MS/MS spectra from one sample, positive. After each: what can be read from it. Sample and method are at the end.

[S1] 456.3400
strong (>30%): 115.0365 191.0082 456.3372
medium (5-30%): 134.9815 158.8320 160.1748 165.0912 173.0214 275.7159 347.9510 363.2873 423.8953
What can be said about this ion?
No confident match or formula. Retention 7.9 min.

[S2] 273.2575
strong (>30%): 81.0701 [C6H9+] 95.0854 [C7H11+] 109.1013 [C8H13+] 121.1014 [C9H13+] 123.1168 [C9H15+] 149.1331 [C11H17+] 163.1483 [C12H19+] 273.2581 [C20H33+ (precursor)]
medium (5-30%): 55.0546 [C4H7+] 57.0703 [C4H9+] 69.0702 [C5H9+] 83.0859 [C6H11+] 88.0756 93.0701 [C7H9+] 97.1015 [C7H13+] 107.0858 [C8H11+] 133.1018 [C10H13+] 135.1168 [C10H15+] 137.1323 [C10H17+] 161.1327 [C12H17+] 175.1481 [C13H19+] 177.1638 [C13H21+] 189.1641 [C14H21+] 191.1799 [C14H23+] 203.1790 [C15H23+] 217.1960 [C16H25+] 256.2642
weak (<5%): 87.0910
Identity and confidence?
The ion is C20H33+. Retention 7.9 min.

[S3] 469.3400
strong (>30%): 188.0706 [C11H10NO2+]
medium (5-30%): 117.8445 146.0603 [C9H8NO+] 155.0105 159.0921 [C10H11N2+] 205.0977 [C11H13N2O2+] 331.8533
weak (<5%): 70.8902
What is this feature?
C29H45N2O3+; most likely C29H44N2O3 as [M+H]+. No structure assigned. Retention 7.9 min.

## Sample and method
Sample origin: Mus musculus
Mass spectrometer: Q Exactive
Study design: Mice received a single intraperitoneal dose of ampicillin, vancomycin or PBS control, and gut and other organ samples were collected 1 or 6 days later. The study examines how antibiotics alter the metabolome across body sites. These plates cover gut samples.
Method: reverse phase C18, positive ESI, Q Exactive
Extract: methanol-water (1:1)
Study: ABX 3D Mouse Plates 1-16
MassIVE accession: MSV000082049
